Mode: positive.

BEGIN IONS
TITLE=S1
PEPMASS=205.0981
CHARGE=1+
91.0555 239 C7H7+
115.0557 460 C9H7+ (C2H6N2O2 lost)
116.0597 85
117.0591 373
118.0664 999 C8H8N+ (C3H5NO2 lost)
119.0695 43
130.0660 245 C9H8N+ indolylmethyl (quinolinium)
131.0703 40
132.0821 196 C9H10N+ (C2H3NO2 lost)
142.0667 242 C10H8N+ (CH5NO2 lost)
143.0744 503
144.0819 245 C10H10N+ (CH3NO2 lost)
146.0615 243 C9H8NO+ (C2H5NO lost)
155.0624 34 C10H7N2+ (CH6O2 lost)
159.0933 32 C10H11N2+ tryptophan immonium
170.0618 65 C11H8NO+ (H2O + NH3 lost)
END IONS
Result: [M+H]+ of Tryptophan (C11H12N2O2); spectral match. NC(Cc1c[nH]c2ccccc12)C(=O)O. Elutes at 1.0 min.

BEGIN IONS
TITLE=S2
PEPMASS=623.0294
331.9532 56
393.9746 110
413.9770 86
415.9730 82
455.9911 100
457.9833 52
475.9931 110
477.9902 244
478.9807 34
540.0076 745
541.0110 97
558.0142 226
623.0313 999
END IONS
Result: Unassigned. Elutes at 3.2 min.

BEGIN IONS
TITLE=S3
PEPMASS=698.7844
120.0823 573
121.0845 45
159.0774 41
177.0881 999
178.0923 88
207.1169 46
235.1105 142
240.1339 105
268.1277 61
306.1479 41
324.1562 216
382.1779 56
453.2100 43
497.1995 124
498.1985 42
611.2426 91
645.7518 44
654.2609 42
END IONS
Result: Not annotated. Elutes at 3.7 min.

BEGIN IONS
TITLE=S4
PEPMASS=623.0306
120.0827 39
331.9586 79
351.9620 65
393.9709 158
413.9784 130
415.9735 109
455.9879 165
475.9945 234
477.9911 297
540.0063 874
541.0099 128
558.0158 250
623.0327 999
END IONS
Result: No annotation. Elutes at 3.8 min.

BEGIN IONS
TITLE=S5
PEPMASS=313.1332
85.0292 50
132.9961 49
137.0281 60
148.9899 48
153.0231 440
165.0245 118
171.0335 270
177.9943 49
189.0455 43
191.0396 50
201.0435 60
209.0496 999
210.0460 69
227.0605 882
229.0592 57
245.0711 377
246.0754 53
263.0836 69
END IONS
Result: Unassigned. Elutes at 4.7 min.

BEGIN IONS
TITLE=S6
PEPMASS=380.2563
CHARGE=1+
81.0595 75
82.0656 178 C5H8N+
93.0705 53 C7H9+
96.0854 41
109.1024 51 C8H13+
135.1213 32
229.9308 34
262.2562 37
264.2693 999
265.2715 131
END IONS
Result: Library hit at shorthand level: SPBP 18:1;O2 | C18H38NO5P | [M+H]+. Class: sphingoid base phosphate. Elutes at 5.8 min.

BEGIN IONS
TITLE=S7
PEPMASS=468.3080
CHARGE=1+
86.0985 111 C5H12N+
104.1084 215 C5H14NO+
125.0013 101 C2H6O4P+
184.0751 999
185.0764 46
285.2475 41
450.2929 40
468.3096 97 precursor
END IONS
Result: Fragments are those of a lysophosphatidylcholine. Mass fits LPC 14:0, C22H46NO7P, as [M+H]+. Elutes at 5.9 min.

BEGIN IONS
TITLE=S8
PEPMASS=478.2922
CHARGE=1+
83.0883 34
86.0981 109 C5H12N+
104.1077 338 C5H14NO+
125.0030 38
166.0658 47
184.0746 999
185.0816 86 C9H13O4+
195.0045 34
264.8705 31
291.9982 33
299.2585 59 C18H35O3+
464.3085 42
END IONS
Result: lysophosphatidylcholine; LPC 15:2; C23H44NO7P; [M+H]+. Elutes at 6.2 min.

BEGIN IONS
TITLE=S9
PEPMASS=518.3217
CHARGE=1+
71.0873 38 C5H11+
86.0972 82 C5H12N+
97.1034 52 C7H13+
104.1084 320 C5H14NO+
124.9995 32
146.9835 999 C2H5NaO4P+
147.9856 55
184.0750 758
185.0785 33
239.2370 36
240.1000 41
257.2480 103
313.2749 733 C19H37O3+
314.2786 166
459.2499 427 C21H41NaO7P+ (C3H9N lost)
460.2551 148
502.3283 37
518.3219 125 precursor
END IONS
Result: C24H50NO7P, [M+Na]+: LPC 16:0 or an isomer (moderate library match). Elutes at 6.3 min.

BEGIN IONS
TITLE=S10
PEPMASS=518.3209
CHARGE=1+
71.0760 59
86.0989 203
95.0879 61 C7H11+
104.1087 258 C5H14NO+
125.0010 75
146.9831 886 C2H5NaO4P+
147.9885 44
181.0275 45
184.0748 999
239.2378 54 C16H31O+
257.2472 59
258.2550 42
313.2744 791 C19H37O3+
314.2783 292
459.2476 640
460.2523 150
502.3310 75
518.3271 188 precursor
END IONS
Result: Composition C24H50NNaO7P+; not identified further. Likely class: Glycerophospholipids. Elutes at 6.4 min.

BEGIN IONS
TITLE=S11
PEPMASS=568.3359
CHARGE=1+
86.0975 86 C5H12N+
104.1081 359 C5H14NO+
125.0030 79
184.0746 999
509.2561 35
552.3475 59
553.3472 31
END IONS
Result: C30H50NO7P, seen as [M+H]+: LPC 22:6. Elutes at 6.4 min.

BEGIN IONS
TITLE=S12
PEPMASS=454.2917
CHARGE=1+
127.1517 59
161.0646 59
173.0222 60 C3H10O6P+
239.2349 63
282.2820 314 C18H36NO+
291.1296 55
313.2753 999 C19H37O3+
314.2807 216
344.9245 53
END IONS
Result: Level 3: LPE 16:0 | C21H44NO7P | [M+H]+. Elutes at 6.4 min.

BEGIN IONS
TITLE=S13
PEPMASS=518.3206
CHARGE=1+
86.0979 72 C5H12N+
104.1085 577 C5H14NO+
146.9831 206 C2H5NaO4P+
184.0750 41
313.2747 230 C19H37O3+
314.2789 52
459.2494 999 C21H41NaO7P+ (C3H9N lost)
460.2526 264
461.2551 39
478.3304 61
518.3226 103 precursor
END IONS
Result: Tentative: LPC 16:0 (C24H50NO7P, [M+Na]+). Class: lysophosphatidylcholine. Elutes at 6.5 min.

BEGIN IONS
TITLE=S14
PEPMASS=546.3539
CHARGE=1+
86.0973 66 C5H12N+
104.1087 356 C5H14NO+
125.0011 53 C2H6O4P+
184.0749 999
185.0778 56
528.3447 37
546.3574 140 precursor
END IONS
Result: Lipid: LPC 20:3 (C28H52NO7P, [M+H]+). Elutes at 6.5 min.

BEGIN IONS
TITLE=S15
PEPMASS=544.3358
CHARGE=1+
86.0984 143 C5H12N+
104.1084 303 C5H14NO+
125.0031 36
146.9837 380 C2H5NaO4P+
149.1353 35
184.0741 999
185.0796 36
339.2927 368
361.2752 32
485.2660 180 C23H43NaO7P+ (C3H9N lost)
486.2649 42 C22H42NNaO7P+ (C4H10 lost)
487.2759 55
528.3348 52
541.3456 74
541.8455 81
END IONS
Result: Composition C26H52NNaO7P+; not identified further. Likely class: Glycerophospholipids. Elutes at 6.5 min.

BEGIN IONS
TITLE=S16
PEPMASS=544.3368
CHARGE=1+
86.0971 50 C5H12N+
104.1089 445 C5H14NO+
105.1110 34
146.9835 201 C2H5NaO4P+
184.0764 99
339.2912 123
340.2933 40
485.2643 999 C23H43NaO7P+ (C3H9N lost)
486.2715 276
487.2731 54
541.3451 103
541.8488 138
542.3526 42
544.3346 116
END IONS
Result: [M+Na]+ of C26H52NO7P. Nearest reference: LPC 18:1; the fit is partial. The chain is known only by its carbons and double bonds. Elutes at 6.6 min.

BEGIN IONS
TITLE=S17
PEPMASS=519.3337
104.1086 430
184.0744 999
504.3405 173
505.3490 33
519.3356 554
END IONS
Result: No confident match or formula. Elutes at 6.7 min.

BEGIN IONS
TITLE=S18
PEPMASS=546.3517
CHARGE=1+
86.0993 91
104.1093 601 C5H14NO+
105.1132 38
146.9834 209 C2H5NaO4P+
233.1954 44
341.3091 145 C21H41O3+
342.3088 35
443.2557 41
487.2826 999 C23H45NaO7P+ (C3H9N lost)
488.2879 278
489.2907 40
546.3578 43 precursor
END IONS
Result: LPC 18:0, C26H54NO7P, [M+Na]+ (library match). The spectrum gives chain length, not branching or attachment site. (lysophosphatidylcholine). Elutes at 7.1 min.

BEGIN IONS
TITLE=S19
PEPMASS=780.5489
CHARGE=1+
86.0983 88
146.9824 323 C2H5NaO4P+
184.0748 999
185.0762 67
478.3316 57
502.3343 79
575.5040 99
576.5087 77
597.4866 408
598.4888 175
599.4964 95
600.5081 42
721.4755 478
722.4788 156
723.4814 92
780.5500 707 precursor
END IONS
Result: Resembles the [M+Na]+ spectrum of PC 34:1 (m/z 782.5670); the precursor differs by -H2. That gives C42H80NO8P ([M+Na]+). The scaffold is a hypothesis. Elutes at 7.1 min.

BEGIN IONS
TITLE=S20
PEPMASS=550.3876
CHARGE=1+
86.0961 38
104.1089 288 C5H14NO+
105.1104 51
125.0030 74
184.0751 999
185.0764 51
461.2392 45
532.3799 87 C28H55NO6P+ (H2O lost)
550.3872 293 precursor
END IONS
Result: Level 3: LPC 20:1 | C28H56NO7P | [M+H]+. Elutes at 7.2 min.

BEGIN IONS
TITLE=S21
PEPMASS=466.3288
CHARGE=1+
84.0826 83 C5H10N+
129.0918 65 C7H13O2+
163.0219 53
207.1362 68
294.3160 999 C20H40N+
295.3192 156
296.1462 63
312.1747 59
312.3318 230 C20H42NO+
443.1603 55
END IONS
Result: C23H49NO6P+; most likely C23H48NO6P as [M+H]+. No structure assigned. Likely class: Glycerophospholipids. Elutes at 7.2 min.
Ranked candidates for C23H48NO6P [M+H]+: CCCCCCCCC=CCCCCCCCCNCCOP(=O)(O)OCC(O)CO (in silico) (9%); other (91%)

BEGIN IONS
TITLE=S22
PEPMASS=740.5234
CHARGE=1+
184.0748 999
185.0800 160
185.1199 76 C10H17O3+
186.0774 59
313.2740 58 C19H37O3+
502.3246 58
516.2213 51
599.5057 446 C39H67O4+
600.5085 83
603.5366 422
604.5306 67
END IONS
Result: Composition C41H75NO8P+; not identified further. Likely class: Glycerophospholipids. Elutes at 7.4 min.

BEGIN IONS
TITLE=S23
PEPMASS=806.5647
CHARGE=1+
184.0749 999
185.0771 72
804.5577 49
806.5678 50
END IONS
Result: PC 38:6, C46H80NO8P, [M+H]+; phosphatidylcholine by its class-specific fragments. Elutes at 7.5 min.

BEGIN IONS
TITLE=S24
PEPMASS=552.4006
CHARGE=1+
97.1011 34
104.1086 506 C5H14NO+
125.0016 74 C2H6O4P+
184.0741 999
185.0759 107
253.1554 37
258.1088 67
369.3361 42
478.3152 37
534.3851 37
534.4176 43
550.6290 44
END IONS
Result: Lipid: LPC 20:0 (C28H58NO7P, [M+H]+). Elutes at 7.7 min.

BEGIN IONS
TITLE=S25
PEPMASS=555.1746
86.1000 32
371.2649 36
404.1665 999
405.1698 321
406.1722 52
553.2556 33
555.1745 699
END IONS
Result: Not annotated. Elutes at 8.2 min.

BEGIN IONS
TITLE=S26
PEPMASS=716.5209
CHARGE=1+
65.0507 38
81.0718 50 C6H9+
87.0451 40
89.0607 94
133.0856 59
136.0871 35
137.1335 42 C10H17+
145.1201 37
159.1371 41
184.0743 999
185.0785 67
239.2344 51
240.2416 40
575.5020 581
576.5005 276
577.5051 90
636.4071 41
713.4180 37
END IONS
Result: Composition C39H75NO8P+; not identified further. Likely class: Glycerophospholipids. Elutes at 8.5 min.

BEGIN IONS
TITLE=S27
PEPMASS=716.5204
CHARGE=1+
87.0812 42 C5H11O+
89.0612 178
98.9847 40 H4O4P+
103.0769 40 C5H11O2+
109.1002 47
123.1189 62 C9H15+
133.0869 50
165.0994 45
184.0743 963
263.2363 49
476.3222 45
506.3297 43 C25H49NO7P+
575.5024 999
576.4985 237
577.5285 50 C37H69O4+
662.4481 50
690.8482 41
713.4376 47
END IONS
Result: Composition C39H75NO8P+; not identified further. Likely class: Glycerophospholipids. Elutes at 8.6 min.

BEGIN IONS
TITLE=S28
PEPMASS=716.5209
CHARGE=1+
109.1030 59 C8H13+
133.0885 72
147.1031 32
184.0734 460
185.0766 38
215.1393 31
239.2359 43
263.2345 59
282.2826 46 C18H36NO+
359.2029 31
575.5014 999
576.5064 385
577.5176 100
END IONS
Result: Composition C39H75NO8P+; not identified further. Likely class: Glycerophospholipids. Elutes at 8.7 min.

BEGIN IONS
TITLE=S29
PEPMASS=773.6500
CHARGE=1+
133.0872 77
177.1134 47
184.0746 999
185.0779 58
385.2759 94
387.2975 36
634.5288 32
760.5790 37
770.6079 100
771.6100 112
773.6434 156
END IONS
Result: Lipid: SM 39:1;O2 (C44H89N2O6P, [M+H]+). Elutes at 8.7 min.

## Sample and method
Organism: Homo sapiens
Instrument: maXis
Clinical group: inflammatory bowel disease
Material: blood serum
Study: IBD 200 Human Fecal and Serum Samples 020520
Tags: human, fecal, IBD
